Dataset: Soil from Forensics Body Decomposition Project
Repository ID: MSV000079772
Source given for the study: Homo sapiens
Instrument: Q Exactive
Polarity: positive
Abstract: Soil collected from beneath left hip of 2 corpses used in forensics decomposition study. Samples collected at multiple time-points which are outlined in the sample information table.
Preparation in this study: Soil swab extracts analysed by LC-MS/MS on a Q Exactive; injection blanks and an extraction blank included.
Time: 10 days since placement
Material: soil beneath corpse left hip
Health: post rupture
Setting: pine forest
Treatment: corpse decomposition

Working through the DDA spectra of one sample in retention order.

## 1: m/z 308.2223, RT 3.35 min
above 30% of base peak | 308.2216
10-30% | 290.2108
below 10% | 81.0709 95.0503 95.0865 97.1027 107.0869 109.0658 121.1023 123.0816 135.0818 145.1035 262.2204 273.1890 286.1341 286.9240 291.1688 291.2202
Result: Likely formula C18H29NO3 ([M+H]+, ion C18H30NO3+).
Peak assignments: 308.2216 C18H30NO3+ (precursor) | 291.2202 C18H29NO2+• | 290.2108 C18H28NO2+ (H2O lost)
Ranked candidates for C18H29NO3 [M+H]+: 1-hydroxy-12-(5-hydroxy-6-methylpyridin-2-yl)dodecan-6-one, Cc1nc(CCCCCCC(=O)CCCCCO)ccc1O: 0.06 | 12-(4-hydroxyanilino)dodecanoic acid, O=C(O)CCCCCCCCCCCNc1ccc(O)cc1: 0.04 | O=C(O)CC1(CN2CC3(CCCCC3)CC2=O)CCCCC1: 0.03 | other: 0.87

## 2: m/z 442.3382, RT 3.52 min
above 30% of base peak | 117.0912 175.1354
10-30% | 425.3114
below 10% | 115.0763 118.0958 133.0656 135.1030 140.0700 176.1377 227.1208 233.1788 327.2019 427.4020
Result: Composition C21H48NO8+; not identified further. Likely class: Organooxygen compounds.
Peak assignments: 425.3114 C21H45O8+ (NH3 lost) | 175.1354 C12H17N+• | 117.0912 C6H13O2+

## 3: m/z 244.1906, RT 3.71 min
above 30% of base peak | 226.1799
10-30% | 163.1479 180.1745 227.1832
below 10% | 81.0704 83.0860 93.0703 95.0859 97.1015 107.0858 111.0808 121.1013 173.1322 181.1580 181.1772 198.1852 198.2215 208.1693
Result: Likely formula C13H25NO3 ([M+H]+, ion C13H26NO3+). Likely class: Fatty Acyls.
Peak assignments: 226.1799 C13H24NO2+ (H2O lost) | 208.1693 C13H22NO+ (2 H2O lost) | 198.1852 C12H24NO+ (CH2O2 lost) | 181.1580 C12H21O+ (CH5NO2 lost) | 180.1745 C12H22N+ (CH2O2 + H2O lost) | 173.1322 C13H17+ (H9NO3 lost) | 163.1479 C12H19+ (CH7NO3 lost) | 121.1013 C9H13+ (C4H13NO3 lost) | 107.0858 C8H11+ (C5H15NO3 lost) | 97.1015 C7H13+ (C6H13NO3 lost) | 95.0859 C7H11+ (C6H15NO3 lost) | 83.0860 C6H11+ (C7H15NO3 lost) | 81.0704 C6H9+ (C7H17NO3 lost)
Ranked candidates for C13H25NO3 [M+H]+: 13-amino-13-oxotridecanoic acid, NC(=O)CCCCCCCCCCCC(=O)O (in silico): 0.21 | other: 0.79

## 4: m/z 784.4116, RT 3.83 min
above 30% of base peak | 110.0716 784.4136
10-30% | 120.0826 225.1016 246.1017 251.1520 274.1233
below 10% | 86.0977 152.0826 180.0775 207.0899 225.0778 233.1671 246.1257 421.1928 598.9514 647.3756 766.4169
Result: Likely formula C41H53N9O7 ([M+H]+, ion C41H54N9O7+). Likely class: Carboxylic acids and derivatives.
Peak assignments: 784.4136 C41H54N9O7+ (precursor) | 246.1017 C16H12N3+ | 225.0778 C12H9N4O+ | 180.0775 C8H10N3O2+ | 152.0826 C7H10N3O+ | 110.0716 C5H8N3+

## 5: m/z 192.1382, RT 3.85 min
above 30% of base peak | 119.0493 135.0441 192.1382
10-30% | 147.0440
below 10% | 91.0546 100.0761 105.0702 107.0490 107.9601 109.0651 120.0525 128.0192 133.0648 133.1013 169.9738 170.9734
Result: Composition C12H18NO+; not identified further. Likely class: Benzene and substituted derivatives.
Peak assignments: 192.1382 C12H18NO+ (precursor) | 133.0648 C9H9O+ (C3H9N lost) | 119.0493 C8H7O+ (C4H11N lost) | 100.0761 C5H10NO+ (C7H8 lost)

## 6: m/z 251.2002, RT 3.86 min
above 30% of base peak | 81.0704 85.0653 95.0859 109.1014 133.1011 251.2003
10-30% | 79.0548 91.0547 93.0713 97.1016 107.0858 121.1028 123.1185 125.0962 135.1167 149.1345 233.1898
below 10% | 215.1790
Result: Composition C16H27O2+; not identified further.
Peak assignments: 251.2003 C16H27O2+ (precursor) | 233.1898 C16H25O+ (H2O lost) | 215.1790 C16H23+ (2 H2O lost) | 135.1167 C10H15+ (C6H12O2 lost) | 133.1011 C10H13+ (C6H14O2 lost) | 125.0962 C8H13O+ (C8H14O lost) | 109.1014 C8H13+ (C8H14O2 lost) | 107.0858 C8H11+ (C8H16O2 lost) | 97.1016 C7H13+ (C9H14O2 lost) | 95.0859 C7H11+ (C9H16O2 lost) | 91.0547 C7H7+ (C9H20O2 lost) | 85.0653 C5H9O+ (C11H18O lost) | 81.0704 C6H9+ (C10H18O2 lost) | 79.0548 C6H7+ (C10H20O2 lost)

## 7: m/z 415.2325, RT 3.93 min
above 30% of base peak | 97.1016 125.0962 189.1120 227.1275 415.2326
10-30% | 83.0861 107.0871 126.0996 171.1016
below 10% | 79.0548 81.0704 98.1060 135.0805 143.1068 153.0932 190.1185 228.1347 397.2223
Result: Composition C21H35O8+; not identified further.
Peak assignments: 415.2326 C21H35O8+ (precursor) | 397.2223 C21H33O7+ (H2O lost) | 227.1275 C12H19O4+ (C9H16O4 lost) | 189.1120 C9H17O4+ | 171.1016 C9H15O3+ | 143.1068 C8H15O2+ | 135.0805 C9H11O+ | 125.0962 C8H13O+ | 97.1016 C7H13+ | 83.0861 C6H11+ | 81.0704 C6H9+ | 79.0548 C6H7+

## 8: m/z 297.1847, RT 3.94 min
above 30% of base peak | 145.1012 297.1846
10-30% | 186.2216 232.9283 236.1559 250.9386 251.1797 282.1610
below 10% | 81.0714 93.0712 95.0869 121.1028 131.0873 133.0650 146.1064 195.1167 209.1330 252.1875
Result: Composition C20H25O2+; not identified further. This ion alone may not settle the call.
Peak assignments: 297.1846 C20H25O2+ (precursor) | 282.1610 C19H22O2+• | 252.1875 C19H24+• | 251.1797 C19H23+ (CH2O2 lost) | 236.1559 C18H20+• | 209.1330 C16H17+ (C4H8O2 lost) | 195.1167 C15H15+ (C5H10O2 lost) | 145.1012 C11H13+ (C9H12O2 lost) | 133.0650 C9H9O+ (C11H16O lost)

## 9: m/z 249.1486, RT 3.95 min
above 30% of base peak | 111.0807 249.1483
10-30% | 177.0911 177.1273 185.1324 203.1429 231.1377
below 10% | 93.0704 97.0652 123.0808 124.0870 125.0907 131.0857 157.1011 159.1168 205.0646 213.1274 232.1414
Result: Composition C15H21O3+; not identified further. Likely class: Prenol lipids.
Peak assignments: 249.1483 C15H21O3+ (precursor) | 231.1377 C15H19O2+ (H2O lost) | 213.1274 C15H17O+ (2 H2O lost) | 203.1429 C14H19O+ (CH2O2 lost) | 185.1324 C14H17+ (CH2O2 + H2O lost) | 177.1273 C12H17O+ (C3H4O2 lost) | 177.0911 C11H13O2+ (C4H8O lost) | 159.1168 C12H15+ (C3H6O3 lost) | 157.1011 C12H13+ (C3H8O3 lost) | 131.0857 C10H11+ (C5H10O3 lost) | 123.0808 C8H11O+ (C7H10O2 lost) | 111.0807 C7H11O+ (C8H10O2 lost) | 97.0652 C6H9O+ (C9H12O2 lost) | 93.0704 C7H9+ (C8H12O3 lost)

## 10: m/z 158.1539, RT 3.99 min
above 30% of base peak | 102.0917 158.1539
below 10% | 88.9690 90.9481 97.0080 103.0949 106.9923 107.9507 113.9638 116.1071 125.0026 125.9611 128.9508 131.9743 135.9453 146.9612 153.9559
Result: Likely formula C9H19NO ([M+H]+, ion C9H20NO+).
Peak assignments: 158.1539 C9H20NO+ (precursor) | 102.0917 C5H12NO+ (C4H8 lost)

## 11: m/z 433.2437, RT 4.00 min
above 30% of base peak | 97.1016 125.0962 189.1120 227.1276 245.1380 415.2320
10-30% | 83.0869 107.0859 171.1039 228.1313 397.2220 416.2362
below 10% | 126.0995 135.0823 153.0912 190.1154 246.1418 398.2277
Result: Tentative composition C21H37O9+.
Peak assignments: 415.2320 C21H35O8+ (H2O lost) | 397.2220 C21H33O7+ (2 H2O lost) | 245.1380 C12H21O5+ (C9H16O4 lost) | 227.1276 C12H19O4+ | 189.1120 C9H17O4+ | 153.0912 C9H13O2+ | 125.0962 C8H13O+ | 107.0859 C8H11+ | 97.1016 C7H13+

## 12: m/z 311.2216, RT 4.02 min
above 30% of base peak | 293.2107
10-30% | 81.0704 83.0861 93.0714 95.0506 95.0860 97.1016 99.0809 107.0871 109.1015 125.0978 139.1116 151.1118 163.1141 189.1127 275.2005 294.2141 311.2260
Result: Composition C18H31O4+; not identified further.
Peak assignments: 311.2260 C18H31O4+ (precursor) | 293.2107 C18H29O3+ (H2O lost) | 275.2005 C18H27O2+ (2 H2O lost) | 189.1127 C9H17O4+ (C9H14 lost) | 151.1118 C10H15O+ (C8H16O3 lost) | 139.1116 C9H15O+ (C9H16O3 lost) | 109.1015 C8H13+ | 99.0809 C6H11O+ | 97.1016 C7H13+ | 95.0860 C7H11+ | 83.0861 C6H11+ | 81.0704 C6H9+

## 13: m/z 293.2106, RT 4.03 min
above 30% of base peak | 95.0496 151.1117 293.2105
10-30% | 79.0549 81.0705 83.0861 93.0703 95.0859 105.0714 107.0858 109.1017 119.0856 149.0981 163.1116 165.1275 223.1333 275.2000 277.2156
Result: Composition C18H29O3+; not identified further. Likely class: Fatty Acyls.
Peak assignments: 293.2105 C18H29O3+ (precursor) | 275.2000 C18H27O2+ (H2O lost) | 223.1333 C13H19O3+ (C5H10 lost) | 165.1275 C11H17O+ (C7H12O2 lost) | 163.1116 C11H15O+ (C7H14O2 lost) | 151.1117 C10H15O+ (C8H14O2 lost) | 119.0856 C9H11+ (C9H18O3 lost) | 109.1017 C8H13+ (C10H16O3 lost) | 107.0858 C8H11+ (C10H18O3 lost) | 95.0859 C7H11+ (C11H18O3 lost) | 95.0496 C6H7O+ (C12H22O2 lost) | 93.0703 C7H9+ | 83.0861 C6H11+ | 81.0705 C6H9+ | 79.0549 C6H7+

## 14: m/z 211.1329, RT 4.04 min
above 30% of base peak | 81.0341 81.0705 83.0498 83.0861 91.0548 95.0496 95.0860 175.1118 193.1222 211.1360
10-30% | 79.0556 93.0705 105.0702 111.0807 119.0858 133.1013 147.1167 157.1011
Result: Composition C12H19O3+; not identified further.
Peak assignments: 193.1222 C12H17O2+ (H2O lost) | 175.1118 C12H15O+ (2 H2O lost) | 157.1011 C12H13+ (3 H2O lost) | 147.1167 C11H15+ (CH2O2 + H2O lost) | 133.1013 C10H13+ (C2H6O3 lost) | 119.0858 C9H11+ (C3H8O3 lost) | 111.0807 C7H11O+ (C5H8O2 lost) | 105.0702 C8H9+ (C4H10O3 lost) | 95.0860 C7H11+ (C5H8O3 lost) | 95.0496 C6H7O+ (C6H12O2 lost) | 93.0705 C7H9+ (C5H10O3 lost) | 91.0548 C7H7+ (C5H12O3 lost) | 83.0861 C6H11+ (C6H8O3 lost) | 83.0498 C5H7O+ (C7H12O2 lost) | 81.0705 C6H9+ (C6H10O3 lost) | 81.0341 C5H5O+ (C7H14O2 lost)
Ranked candidates for C12H18O3 [M+H]+: 2-furan-octanoic acid, O=C(O)CCCCCCCc1ccco1: 0.30 | other: 0.70

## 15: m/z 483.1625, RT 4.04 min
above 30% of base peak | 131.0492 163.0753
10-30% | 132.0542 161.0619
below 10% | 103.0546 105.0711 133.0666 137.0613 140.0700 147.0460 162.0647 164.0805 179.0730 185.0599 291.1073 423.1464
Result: Likely formula C24H28O9 ([M+Na]+, ion C24H28NaO9+). Likely class: Phenols.
Peak assignments: 185.0599 C12H9O2+ | 163.0753 C10H11O2+ | 131.0492 C9H7O+ | 103.0546 C8H7+
Ranked candidates for C24H28O9 [M+Na]+: COc1cc(C(O)C(COC(C)=O)Oc2ccc(C=CCOC(C)=O)cc2OC)ccc1O: 0.50 | COc1cc(C(O)C(COC(C)=O)Oc2ccc(C=CCOC(C)=O)cc2)cc(OC)c1O: 0.04 | other: 0.46

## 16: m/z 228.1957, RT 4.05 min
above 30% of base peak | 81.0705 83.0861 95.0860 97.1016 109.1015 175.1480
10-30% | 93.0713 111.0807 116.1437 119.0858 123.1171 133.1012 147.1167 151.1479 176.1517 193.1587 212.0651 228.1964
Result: Composition C13H26NO2+; not identified further. Likely class: Fatty Acyls.
Peak assignments: 228.1964 C13H26NO2+ (precursor) | 193.1587 C13H21O+ (H2O + NH3 lost) | 175.1480 C13H19+ (2 H2O + NH3 lost) | 151.1479 C11H19+ (C2H7NO2 lost) | 147.1167 C11H15+ (C2H11NO2 lost) | 133.1012 C10H13+ (C3H13NO2 lost) | 123.1171 C9H15+ (C4H11NO2 lost) | 119.0858 C9H11+ (C4H15NO2 lost) | 116.1437 C7H18N+ (C6H8O2 lost) | 111.0807 C7H11O+ (C6H15NO lost) | 109.1015 C8H13+ (C5H13NO2 lost) | 97.1016 C7H13+ (C6H13NO2 lost) | 95.0860 C7H11+ (C6H15NO2 lost) | 83.0861 C6H11+ (C7H15NO2 lost) | 81.0705 C6H9+ (C7H17NO2 lost)

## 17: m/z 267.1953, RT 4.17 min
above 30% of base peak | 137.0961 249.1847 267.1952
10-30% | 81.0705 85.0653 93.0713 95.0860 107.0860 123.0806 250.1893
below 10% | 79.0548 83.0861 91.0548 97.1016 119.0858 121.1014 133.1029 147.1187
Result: Likely formula C16H26O3 ([M+H]+, ion C16H27O3+).
Peak assignments: 267.1952 C16H27O3+ (precursor) | 249.1847 C16H25O2+ (H2O lost) | 137.0961 C9H13O+ (C7H14O2 lost) | 123.0806 C8H11O+ (C8H16O2 lost) | 121.1014 C9H13+ (C7H14O3 lost) | 119.0858 C9H11+ (C7H16O3 lost) | 107.0860 C8H11+ (C8H16O3 lost) | 97.1016 C7H13+ (C9H14O3 lost) | 95.0860 C7H11+ (C9H16O3 lost) | 91.0548 C7H7+ (C9H20O3 lost) | 85.0653 C5H9O+ (C11H18O2 lost) | 83.0861 C6H11+ (C10H16O3 lost) | 81.0705 C6H9+ (C10H18O3 lost) | 79.0548 C6H7+ (C10H20O3 lost)
Ranked candidates for C16H26O3 [M+H]+: 9-(5-propylfuran-2-yl)nonanoic acid, CCCc1ccc(CCCCCCCCC(=O)O)o1: 0.15 | 5-Butyl-2-furanoctanoic acid, CCCCc1ccc(CCCCCCCC(=O)O)o1: 0.13 | other: 0.72

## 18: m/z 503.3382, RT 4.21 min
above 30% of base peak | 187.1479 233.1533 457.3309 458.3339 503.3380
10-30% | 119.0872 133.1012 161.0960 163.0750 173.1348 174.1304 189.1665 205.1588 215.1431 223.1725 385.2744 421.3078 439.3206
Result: Likely formula C30H46O6 ([M+H]+, ion C30H47O6+). Likely class: Prenol lipids.
Peak assignments: 503.3380 C30H47O6+ (precursor) | 457.3309 C29H45O4+ (CH2O2 lost) | 439.3206 C29H43O3+ (CH2O2 + H2O lost) | 385.2744 C25H37O3+ (C5H10O3 lost) | 233.1533 C15H21O2+ | 215.1431 C15H19O+ | 205.1588 C14H21O+ | 187.1479 C14H19+ | 163.0750 C10H11O2+ | 161.0960 C11H13O+ | 133.1012 C10H13+

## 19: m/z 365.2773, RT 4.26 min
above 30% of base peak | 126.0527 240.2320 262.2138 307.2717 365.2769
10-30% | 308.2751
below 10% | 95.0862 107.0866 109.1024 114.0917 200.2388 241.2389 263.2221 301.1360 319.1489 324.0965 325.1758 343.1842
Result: [M+Na]+ of C19H38N2O3: Lauramidopropyl betaine, CCCCCCCCCCCC(=O)NCCC[N+](C)(C)CC(=O)[O-], or an isomer much like it.
Peak assignments: 365.2769 C19H38N2NaO3+ (precursor) | 307.2717 C17H36N2NaO+ (C2H2O2 lost) | 262.2138 C15H29NNaO+ (C4H9NO2 lost) | 240.2320 C15H30NO+ (C4H8NNaO2 lost) | 200.2388 C13H30N+ (C6H8NNaO3 lost) | 126.0527 C4H9NNaO2+ | 114.0917 C6H12NO+ | 95.0862 C7H11+
Ranked candidates for C19H38N2O3 [M+Na]+: Lauramidopropyl betaine, CCCCCCCCCCCC(=O)NCCC[N+](C)(C)CC(=O)[O-]: 0.91 | other: 0.09

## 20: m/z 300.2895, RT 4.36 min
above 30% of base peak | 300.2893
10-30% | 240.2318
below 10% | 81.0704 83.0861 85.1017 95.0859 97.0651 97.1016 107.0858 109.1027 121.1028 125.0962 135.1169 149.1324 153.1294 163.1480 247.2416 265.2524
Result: Composition C18H38NO2+; not identified further.
Peak assignments: 300.2893 C18H38NO2+ (precursor) | 265.2524 C18H33O+ (H2O + NH3 lost) | 247.2416 C18H31+ (2 H2O + NH3 lost) | 240.2318 C15H30NO+ (C3H8O lost) | 163.1480 C12H19+ (C6H19NO2 lost) | 149.1324 C11H17+ (C7H21NO2 lost) | 135.1169 C10H15+ (C8H23NO2 lost) | 125.0962 C8H13O+ (C10H25NO lost) | 107.0858 C8H11+ (C10H27NO2 lost) | 97.1016 C7H13+ | 97.0651 C6H9O+ | 95.0859 C7H11+ | 85.1017 C6H13+ | 83.0861 C6H11+ | 81.0704 C6H9+
Ranked candidates for C18H37NO2 [M+H]+: 18-aminooctadecanoic acid, NCCCCCCCCCCCCCCCCCC(=O)O: 0.24 | 17-aminooctadecanoic acid, CC(N)CCCCCCCCCCCCCCCC(=O)O: 0.07 | 8-aminooctadecanoic acid, CCCCCCCCCCC(N)CCCCCCC(=O)O: 0.04 | 12-amino-octadecanoic acid, CCCCCCC(N)CCCCCCCCCCC(=O)O: 0.03 | other: 0.62
